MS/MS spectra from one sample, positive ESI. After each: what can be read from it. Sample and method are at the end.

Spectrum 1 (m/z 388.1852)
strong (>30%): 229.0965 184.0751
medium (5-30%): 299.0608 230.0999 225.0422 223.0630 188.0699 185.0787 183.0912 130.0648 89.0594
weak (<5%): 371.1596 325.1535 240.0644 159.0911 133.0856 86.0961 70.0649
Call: Ion C20H26N3O5+; neutral C20H25N3O5, RDBE 10; structure open. tR 11.3 min.
Fragment ions: 70.0649 C4H8N+; 130.0648 C9H8N+; 183.0912 C12H11N2+; 184.0751 C12H10NO+; 188.0699 C11H10NO2+; 229.0965 C13H13N2O2+; 325.1535 C19H21N2O3+ (loss of CH5NO2); 371.1596 C20H23N2O5+ (loss of NH3)

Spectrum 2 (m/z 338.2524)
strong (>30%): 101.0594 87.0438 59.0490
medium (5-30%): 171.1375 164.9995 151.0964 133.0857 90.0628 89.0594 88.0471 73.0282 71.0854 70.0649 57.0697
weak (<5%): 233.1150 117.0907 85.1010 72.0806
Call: Ion C16H36NO6+, likely [M+NH4]+ of C16H32O6; structure open. Confidence 0.90. tR 11.8 min.
Fragment ions: 57.0697 C4H9+; 59.0490 C3H7O+; 71.0854 C5H11+; 73.0282 C3H5O2+; 85.1010 C6H13+; 87.0438 C4H7O2+; 89.0594 C4H9O2+; 101.0594 C5H9O2+; 117.0907 C6H13O2+; 133.0857 C6H13O3+; 151.0964 C6H15O4+; 171.1375 C10H19O2+

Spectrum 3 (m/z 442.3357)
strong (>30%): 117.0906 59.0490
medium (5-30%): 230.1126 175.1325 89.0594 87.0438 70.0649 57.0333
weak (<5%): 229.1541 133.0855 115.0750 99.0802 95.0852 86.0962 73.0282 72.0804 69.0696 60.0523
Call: [M+NH4]+ of C21H44O8: PPG (7), CC(O)COC(C)COC(C)COC(C)COC(C)COC(C)COC(C)CO, or an isomer much like it. Likely class: Organooxygen compounds. Confidence 0.93. tR 12.6 min.
Fragment ions: 57.0333 C3H5O+; 59.0490 C3H7O+; 87.0438 C4H7O2+; 89.0594 C4H9O2+; 99.0802 C6H11O+; 117.0906 C6H13O2+; 175.1325 C9H19O3+
Candidates for C21H44O8 [M+NH4]+, with the chance of each: PPG (7), CC(O)COC(C)COC(C)COC(C)COC(C)COC(C)COC(C)CO, p=0.41; CC(O)COCC(C)OCC(C)OCC(C)OCC(C)OCC(C)OCC(C)O, p=0.03; other, p=0.56

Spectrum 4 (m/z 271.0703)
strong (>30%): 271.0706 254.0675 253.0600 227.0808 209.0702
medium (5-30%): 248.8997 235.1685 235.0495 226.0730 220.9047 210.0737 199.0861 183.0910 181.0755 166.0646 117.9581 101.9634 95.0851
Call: Ion C14H11N2O4+, likely [M+H]+ of C14H10N2O4; structure open. Confidence 0.86. tR 10.8 min.
Fragment ions: 166.0646 C12H8N+; 181.0755 C12H9N2+ (loss of C2H2O4); 183.0910 C12H11N2+ (loss of C2O4); 199.0861 C12H11N2O+ (loss of C2O3); 209.0702 C13H9N2O+ (loss of CH2O3); 227.0808 C13H11N2O2+ (loss of CO2); 253.0600 C14H9N2O3+ (loss of H2O); 254.0675 C14H10N2O3+•; 271.0706 C14H11N2O4+ (precursor)
Candidates for C14H10N2O4 [M+H]+, with the chance of each: 5,10-dihydrophenazine-2,7-dicarboxylic acid, O=C(O)c1ccc2c(c1)Nc1ccc(C(=O)O)cc1N2, p=0.18; 5,5a-dihydrophenazine-1,6-dicarboxylic acid, O=C(O)C1=CC=CC2=Nc3c(cccc3C(=O)O)NC12, p=0.12; 10H-phenazine-1,5-dicarboxylic acid, O=C(O)c1cccc2c1Nc1ccccc1N2C(=O)O, p=0.06; 1,10-phenanthroline-1,10-dicarboxylic acid, O=C(O)N1C=CC=c2ccc3c(c21)N(C(=O)O)C=CC=3, p=0.03; other, p=0.61

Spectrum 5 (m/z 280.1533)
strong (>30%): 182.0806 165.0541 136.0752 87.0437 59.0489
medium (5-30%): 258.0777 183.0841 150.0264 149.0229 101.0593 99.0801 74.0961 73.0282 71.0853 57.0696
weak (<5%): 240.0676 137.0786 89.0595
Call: Composition C15H22NO4+; not identified further. Likely class: Carboxylic acids and derivatives. Confidence 1.00. tR 12.9 min.
Fragment ions: 57.0696 C4H9+; 59.0489 C3H7O+; 71.0853 C5H11+; 73.0282 C3H5O2+; 74.0961 C4H12N+; 87.0437 C4H7O2+; 99.0801 C6H11O+; 101.0593 C5H9O2+; 136.0752 C8H10NO+; 149.0229 C8H5O3+; 165.0541 C9H9O3+; 182.0806 C9H12NO3+ (loss of C6H10O)

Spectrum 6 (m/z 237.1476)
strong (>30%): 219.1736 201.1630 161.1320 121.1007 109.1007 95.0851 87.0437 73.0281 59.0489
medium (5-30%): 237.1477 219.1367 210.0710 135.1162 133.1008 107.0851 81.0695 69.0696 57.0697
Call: Ion C14H21O3+, likely [M+H]+ of C14H20O3; structure open. Confidence 0.95. tR 10.8 min.
Fragment ions: 57.0697 C4H9+; 59.0489 C3H7O+; 69.0696 C5H9+; 73.0281 C3H5O2+; 81.0695 C6H9+; 87.0437 C4H7O2+; 95.0851 C7H11+; 107.0851 C8H11+; 109.1007 C8H13+; 121.1007 C9H13+; 133.1008 C10H13+; 135.1162 C10H15+; 161.1320 C12H17+ (loss of C2H4O3); 219.1367 C14H19O2+ (loss of H2O); 237.1477 C14H21O3+ (precursor)

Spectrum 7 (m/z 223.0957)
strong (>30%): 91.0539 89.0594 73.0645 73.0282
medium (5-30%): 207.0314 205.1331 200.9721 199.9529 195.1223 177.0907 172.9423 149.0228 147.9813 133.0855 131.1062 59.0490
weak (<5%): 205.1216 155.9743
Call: Ion C12H15O4+, likely [M+H]+ of C12H14O4; structure open. Confidence 0.98. tR 11.2 min.
Fragment ions: 59.0490 C3H7O+; 73.0282 C3H5O2+; 73.0645 C4H9O+; 89.0594 C4H9O2+; 91.0539 C7H7+; 149.0228 C8H5O3+ (loss of C4H10O); 177.0907 C11H13O2+ (loss of CH2O2)

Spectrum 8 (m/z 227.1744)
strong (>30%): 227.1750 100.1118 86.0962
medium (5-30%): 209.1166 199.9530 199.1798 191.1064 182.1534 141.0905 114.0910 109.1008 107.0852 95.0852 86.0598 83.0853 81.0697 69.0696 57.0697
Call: Composition C12H23N2O2+; not identified further. Likely class: Carboxylic acids and derivatives. Confidence 0.93. tR 11.2 min.
Fragment ions: 57.0697 C4H9+; 69.0696 C5H9+; 81.0697 C6H9+; 83.0853 C6H11+; 86.0598 C4H8NO+; 86.0962 C5H12N+; 95.0852 C7H11+; 100.1118 C6H14N+; 107.0852 C8H11+; 109.1008 C8H13+; 114.0910 C6H12NO+; 141.0905 C8H13O2+ (loss of C4H10N2); 182.1534 C11H20NO+ (loss of CH3NO); 199.1798 C11H23N2O+ (loss of CO); 227.1750 C12H23N2O2+ (precursor)

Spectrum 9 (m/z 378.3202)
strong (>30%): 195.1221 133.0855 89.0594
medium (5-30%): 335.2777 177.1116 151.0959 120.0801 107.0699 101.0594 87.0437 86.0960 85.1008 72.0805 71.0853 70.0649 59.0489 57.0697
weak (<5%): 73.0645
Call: Composition C20H44NO5+; not identified further. Likely class: Organooxygen compounds. Confidence 0.99. tR 10.6 min.
Fragment ions: 57.0697 C4H9+; 59.0489 C3H7O+; 71.0853 C5H11+; 73.0645 C4H9O+; 85.1008 C6H13+; 87.0437 C4H7O2+; 101.0594 C5H9O2+; 107.0699 C4H11O3+; 151.0959 C6H15O4+; 195.1221 C8H19O5+; 335.2777 C18H39O5+ (loss of C2H5N)

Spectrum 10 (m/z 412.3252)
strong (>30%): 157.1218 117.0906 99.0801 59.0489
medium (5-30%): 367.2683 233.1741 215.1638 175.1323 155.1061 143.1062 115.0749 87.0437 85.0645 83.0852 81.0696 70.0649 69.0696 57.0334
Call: Ion C20H46NO7+, likely [M+NH4]+ of C20H42O7; structure open. Confidence 0.90. tR 12.5 min.
Fragment ions: 57.0334 C3H5O+; 59.0489 C3H7O+; 69.0696 C5H9+; 81.0696 C6H9+; 83.0852 C6H11+; 85.0645 C5H9O+; 87.0437 C4H7O2+; 99.0801 C6H11O+; 115.0749 C6H11O2+; 117.0906 C6H13O2+; 143.1062 C8H15O2+; 155.1061 C9H15O2+; 157.1218 C9H17O2+; 175.1323 C9H19O3+; 215.1638 C12H23O3+; 367.2683 C18H39O7+ (loss of C2H7N)

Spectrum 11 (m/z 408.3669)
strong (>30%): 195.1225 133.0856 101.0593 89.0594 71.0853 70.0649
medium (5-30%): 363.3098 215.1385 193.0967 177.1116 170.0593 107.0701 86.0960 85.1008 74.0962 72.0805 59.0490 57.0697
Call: Composition C22H50NO5+; not identified further. Confidence 0.92. tR 10.4 min.
Fragment ions: 57.0697 C4H9+; 59.0490 C3H7O+; 71.0853 C5H11+; 85.1008 C6H13+; 101.0593 C5H9O2+; 107.0701 C4H11O3+; 195.1225 C8H19O5+; 363.3098 C20H43O5+ (loss of C2H7N)

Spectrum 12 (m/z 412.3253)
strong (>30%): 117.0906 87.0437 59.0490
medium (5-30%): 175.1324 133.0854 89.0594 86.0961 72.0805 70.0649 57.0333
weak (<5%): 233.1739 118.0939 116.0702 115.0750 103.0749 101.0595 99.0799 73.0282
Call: Composition C20H46NO7+; not identified further. Likely class: Organooxygen compounds. Confidence 0.96. tR 10.0 min.
Fragment ions: 57.0333 C3H5O+; 59.0490 C3H7O+; 87.0437 C4H7O2+; 89.0594 C4H9O2+; 117.0906 C6H13O2+; 133.0854 C6H13O3+; 175.1324 C9H19O3+

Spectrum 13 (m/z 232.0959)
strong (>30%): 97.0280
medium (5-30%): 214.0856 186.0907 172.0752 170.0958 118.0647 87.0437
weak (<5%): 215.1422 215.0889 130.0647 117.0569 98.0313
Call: Ion C13H14NO3+, likely [M+H]+ of C13H13NO3; structure open. Confidence 0.97. tR 10.7 min.
Fragment ions: 87.0437 C4H7O2+; 97.0280 C5H5O2+; 118.0647 C8H8N+; 170.0958 C12H12N+ (loss of CH2O3); 172.0752 C11H10NO+ (loss of C2H4O2); 186.0907 C12H12NO+ (loss of CH2O2); 214.0856 C13H12NO2+ (loss of H2O)

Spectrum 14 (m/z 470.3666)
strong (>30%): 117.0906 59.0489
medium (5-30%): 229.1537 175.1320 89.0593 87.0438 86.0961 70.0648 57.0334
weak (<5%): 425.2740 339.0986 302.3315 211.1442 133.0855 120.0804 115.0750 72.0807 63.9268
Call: Ion C23H52NO8+, likely [M+NH4]+ of C23H48O8; structure open. Likely class: Organooxygen compounds. Confidence 0.93. tR 12.4 min.
Fragment ions: 57.0334 C3H5O+; 59.0489 C3H7O+; 87.0438 C4H7O2+; 89.0593 C4H9O2+; 115.0750 C6H11O2+; 117.0906 C6H13O2+; 133.0855 C6H13O3+; 175.1320 C9H19O3+
Candidates for C23H48O8 [M+NH4]+, with the chance of each: CCOCC(C)OCC(C)OCC(C)OCC(C)OCC(C)OCC(C)OCC(C)O, p=0.18; CCOC(C)COC(C)COC(C)COC(C)COC(C)COC(C)COC(C)CO, p=0.18; other, p=0.64

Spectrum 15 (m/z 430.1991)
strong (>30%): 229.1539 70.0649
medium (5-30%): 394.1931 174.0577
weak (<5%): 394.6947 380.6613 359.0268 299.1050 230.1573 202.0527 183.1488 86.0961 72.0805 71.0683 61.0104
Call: Ion C19H32N3O6S+, likely [M+H]+ of C19H31N3O6S; structure open. Confidence 0.95. tR 12.2 min.
Fragment ions: 61.0104 C2H5S+; 70.0649 C4H8N+; 72.0805 C4H10N+; 174.0577 C7H12NO2S+; 229.1539 C11H21N2O3+

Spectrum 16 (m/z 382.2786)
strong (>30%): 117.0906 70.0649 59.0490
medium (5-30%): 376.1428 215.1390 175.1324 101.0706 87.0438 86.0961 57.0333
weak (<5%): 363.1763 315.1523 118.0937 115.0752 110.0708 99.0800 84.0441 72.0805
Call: Composition C18H40NO7+; not identified further. Confidence 0.98. tR 10.3 min.
Fragment ions: 57.0333 C3H5O+; 59.0490 C3H7O+; 87.0438 C4H7O2+; 117.0906 C6H13O2+; 175.1324 C9H19O3+

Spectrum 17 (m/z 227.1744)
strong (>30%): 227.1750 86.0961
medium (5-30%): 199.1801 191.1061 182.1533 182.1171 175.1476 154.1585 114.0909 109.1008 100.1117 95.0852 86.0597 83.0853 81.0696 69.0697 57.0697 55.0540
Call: Composition C12H23N2O2+; not identified further. Likely class: Carboxylic acids and derivatives. Confidence 0.98. tR 10.2 min.
Fragment ions: 55.0540 C4H7+; 57.0697 C4H9+; 69.0697 C5H9+; 81.0696 C6H9+; 83.0853 C6H11+; 86.0597 C4H8NO+; 86.0961 C5H12N+; 95.0852 C7H11+; 100.1117 C6H14N+; 109.1008 C8H13+; 114.0909 C6H12NO+; 154.1585 C10H20N+ (loss of C2H3NO2); 182.1171 C10H16NO2+ (loss of C2H7N); 182.1533 C11H20NO+ (loss of CH3NO); 199.1801 C11H23N2O+ (loss of CO); 227.1750 C12H23N2O2+ (precursor)

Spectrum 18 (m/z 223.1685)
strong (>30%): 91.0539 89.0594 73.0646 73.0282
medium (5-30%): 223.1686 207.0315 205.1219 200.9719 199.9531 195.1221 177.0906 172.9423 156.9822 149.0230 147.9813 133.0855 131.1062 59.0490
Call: Ion C14H23O2+, likely [M+H]+ of C14H22O2; structure open. Confidence 0.94. tR 11.5 min.
Fragment ions: 59.0490 C3H7O+; 73.0282 C3H5O2+; 73.0646 C4H9O+; 91.0539 C7H7+; 131.1062 C7H15O2+ (loss of C7H8); 223.1686 C14H23O2+ (precursor)

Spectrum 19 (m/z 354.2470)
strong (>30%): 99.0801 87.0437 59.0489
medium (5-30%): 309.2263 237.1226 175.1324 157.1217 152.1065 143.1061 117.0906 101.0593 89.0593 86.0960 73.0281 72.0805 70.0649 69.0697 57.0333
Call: Composition C16H36NO7+; not identified further. Confidence 0.91. tR 10.0 min.
Fragment ions: 57.0333 C3H5O+; 59.0489 C3H7O+; 69.0697 C5H9+; 73.0281 C3H5O2+; 87.0437 C4H7O2+; 89.0593 C4H9O2+; 99.0801 C6H11O+; 101.0593 C5H9O2+; 117.0906 C6H13O2+; 143.1061 C8H15O2+; 152.1065 C9H14NO+; 157.1217 C9H17O2+; 175.1324 C9H19O3+; 309.2263 C15H33O6+ (loss of CH3NO)

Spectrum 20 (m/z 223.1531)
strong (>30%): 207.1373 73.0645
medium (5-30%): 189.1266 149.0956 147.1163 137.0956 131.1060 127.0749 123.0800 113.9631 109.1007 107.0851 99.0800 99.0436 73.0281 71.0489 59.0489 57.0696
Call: Ion C10H23O5+, likely [M+H]+ of C10H22O5; structure open. Confidence 0.99. tR 12.4 min.
Fragment ions: 57.0696 C4H9+; 59.0489 C3H7O+; 71.0489 C4H7O+; 73.0281 C3H5O2+; 73.0645 C4H9O+; 99.0436 C5H7O2+; 99.0800 C6H11O+; 107.0851 C8H11+; 109.1007 C8H13+; 123.0800 C8H11O+; 127.0749 C7H11O2+ (loss of C3H12O3); 131.1060 C7H15O2+ (loss of C3H8O3); 137.0956 C9H13O+ (loss of CH10O4)

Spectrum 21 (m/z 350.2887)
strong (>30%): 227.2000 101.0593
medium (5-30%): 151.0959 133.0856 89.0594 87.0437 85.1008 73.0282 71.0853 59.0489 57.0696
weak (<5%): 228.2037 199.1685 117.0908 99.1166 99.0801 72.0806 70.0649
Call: Ion C18H40NO5+, likely [M+NH4]+ of C18H36O5; structure open. Confidence 0.91. tR 11.4 min.
Fragment ions: 57.0696 C4H9+; 59.0489 C3H7O+; 71.0853 C5H11+; 73.0282 C3H5O2+; 85.1008 C6H13+; 87.0437 C4H7O2+; 99.0801 C6H11O+; 101.0593 C5H9O2+; 151.0959 C6H15O4+
Candidates for C18H36O5 [M+NH4]+, with the chance of each: 2-[2-(2-hydroxyethoxy)ethoxy]ethyl dodecanoate, CCCCCCCCCCCC(=O)OCCOCCOCCO, p=0.23; other, p=0.77

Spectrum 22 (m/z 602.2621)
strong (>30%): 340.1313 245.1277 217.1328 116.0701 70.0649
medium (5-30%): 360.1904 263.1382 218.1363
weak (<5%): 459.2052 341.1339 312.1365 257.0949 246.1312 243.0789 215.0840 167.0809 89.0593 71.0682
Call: Ion C29H40N5O7S+, likely [M+H]+ of C29H39N5O7S; structure open. Likely class: Polypeptides. Confidence 0.99. tR 10.0 min.
Fragment ions: 70.0649 C4H8N+; 116.0701 C5H10NO2+; 167.0809 C8H11N2O2+; 217.1328 C13H17N2O+; 245.1277 C14H17N2O2+; 263.1382 C14H19N2O3+; 340.1313 C15H22N3O4S+
Candidates for C29H39N5O7S [M+H]+, with the chance of each: CSCCC(NC(=O)C1CCC(=O)N1)C(=O)N1CCCC1C(=O)NC(Cc1ccccc1)C(=O)N1CCCC1C(=O)O (in silico), p=0.21; other, p=0.79

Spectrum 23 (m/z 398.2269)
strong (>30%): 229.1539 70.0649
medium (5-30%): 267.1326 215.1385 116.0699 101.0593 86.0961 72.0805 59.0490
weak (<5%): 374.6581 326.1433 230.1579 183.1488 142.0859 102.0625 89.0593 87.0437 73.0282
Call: Ion C19H32N3O6+, likely [M+H]+ of C19H31N3O6; structure open. Confidence 0.99. tR 12.2 min.
Fragment ions: 59.0490 C3H7O+; 70.0649 C4H8N+; 72.0805 C4H10N+; 86.0961 C5H12N+; 101.0593 C5H9O2+; 116.0699 C5H10NO2+; 142.0859 C7H12NO2+; 215.1385 C10H19N2O3+; 229.1539 C11H21N2O3+; 267.1326 C13H19N2O4+

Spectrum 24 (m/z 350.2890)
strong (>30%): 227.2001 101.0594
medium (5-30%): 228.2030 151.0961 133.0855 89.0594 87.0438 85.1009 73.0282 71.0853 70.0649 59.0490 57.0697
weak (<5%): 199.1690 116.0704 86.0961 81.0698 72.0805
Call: Ion C18H40NO5+, likely [M+NH4]+ of C18H36O5; structure open. Confidence 0.91. tR 10.9 min.
Fragment ions: 57.0697 C4H9+; 59.0490 C3H7O+; 71.0853 C5H11+; 73.0282 C3H5O2+; 85.1009 C6H13+; 87.0438 C4H7O2+; 101.0594 C5H9O2+; 151.0961 C6H15O4+
Candidates for C18H36O5 [M+NH4]+, with the chance of each: 2-[2-(2-hydroxyethoxy)ethoxy]ethyl dodecanoate, CCCCCCCCCCCC(=O)OCCOCCOCCO, p=0.23; other, p=0.77

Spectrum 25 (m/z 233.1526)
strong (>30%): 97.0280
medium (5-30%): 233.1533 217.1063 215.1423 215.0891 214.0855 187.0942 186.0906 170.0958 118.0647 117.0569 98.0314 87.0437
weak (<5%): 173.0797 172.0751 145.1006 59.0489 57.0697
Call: Composition C15H21O2+; not identified further. Confidence 0.96. tR 10.7 min.
Fragment ions: 87.0437 C4H7O2+; 97.0280 C5H5O2+; 145.1006 C11H13+ (loss of C4H8O2); 215.1423 C15H19O+ (loss of H2O); 233.1533 C15H21O2+ (precursor)

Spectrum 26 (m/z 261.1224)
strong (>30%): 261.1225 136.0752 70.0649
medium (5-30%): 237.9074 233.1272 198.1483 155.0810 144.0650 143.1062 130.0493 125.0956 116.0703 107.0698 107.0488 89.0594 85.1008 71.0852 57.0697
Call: [M+H]+ of C14H16N2O3: cyclo(tyrosyl-prolyl), O=C1NC(Cc2ccc(O)cc2)C(=O)N2CCCC12, or an isomer much like it. Confidence 0.90. tR 10.4 min.
Fragment ions: 57.0697 C4H9+; 70.0649 C4H8N+; 71.0852 C5H11+; 85.1008 C6H13+; 107.0488 C7H7O+; 107.0698 C4H11O3+; 116.0703 C5H10NO2+; 125.0956 C8H13O+; 130.0493 C5H8NO3+; 136.0752 C8H10NO+; 144.0650 C6H10NO3+; 155.0810 C7H11N2O2+; 233.1272 C13H17N2O2+ (loss of CO); 261.1225 C14H17N2O3+ (precursor)

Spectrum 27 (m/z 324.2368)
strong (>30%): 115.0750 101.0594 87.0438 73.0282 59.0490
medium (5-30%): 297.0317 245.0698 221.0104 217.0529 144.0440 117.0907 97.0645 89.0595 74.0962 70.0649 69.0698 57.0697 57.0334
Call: Ion C15H34NO6+, likely [M+NH4]+ of C15H30O6; structure open. Confidence 0.91. tR 11.1 min.
Fragment ions: 57.0334 C3H5O+; 57.0697 C4H9+; 59.0490 C3H7O+; 69.0698 C5H9+; 73.0282 C3H5O2+; 87.0438 C4H7O2+; 89.0595 C4H9O2+; 97.0645 C6H9O+; 101.0594 C5H9O2+; 115.0750 C6H11O2+; 117.0907 C6H13O2+

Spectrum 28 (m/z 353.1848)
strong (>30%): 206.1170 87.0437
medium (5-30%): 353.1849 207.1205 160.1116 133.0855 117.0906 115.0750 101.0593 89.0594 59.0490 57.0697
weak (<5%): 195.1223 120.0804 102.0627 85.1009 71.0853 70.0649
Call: Ion C21H25N2O3+, likely [M+H]+ of C21H24N2O3; structure open. Likely class: Carboxylic acids and derivatives. Confidence 0.97. tR 11.0 min.
Fragment ions: 57.0697 C4H9+; 59.0490 C3H7O+; 87.0437 C4H7O2+; 101.0593 C5H9O2+; 115.0750 C6H11O2+; 117.0906 C6H13O2+; 160.1116 C11H14N+; 206.1170 C12H16NO2+; 353.1849 C21H25N2O3+ (precursor)

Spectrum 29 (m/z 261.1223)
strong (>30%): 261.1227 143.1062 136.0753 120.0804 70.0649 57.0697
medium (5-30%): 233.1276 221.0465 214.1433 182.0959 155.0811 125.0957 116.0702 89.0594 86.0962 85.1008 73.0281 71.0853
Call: Composition C14H17N2O3+; not identified further. Confidence 1.00. tR 12.1 min.
Fragment ions: 57.0697 C4H9+; 70.0649 C4H8N+; 71.0853 C5H11+; 73.0281 C3H5O2+; 85.1008 C6H13+; 86.0962 C5H12N+; 116.0702 C5H10NO2+; 120.0804 C8H10N+; 125.0957 C8H13O+; 136.0753 C8H10NO+; 155.0811 C7H11N2O2+; 182.0959 C13H12N+ (loss of CH5NO3); 233.1276 C13H17N2O2+ (loss of CO); 261.1227 C14H17N2O3+ (precursor)

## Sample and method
Sample origin: Archangium primigenium
MS platform: Orbitrap Fusion
Method: Orbitrap Fusion
Study: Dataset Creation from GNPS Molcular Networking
Keywords: Archangium
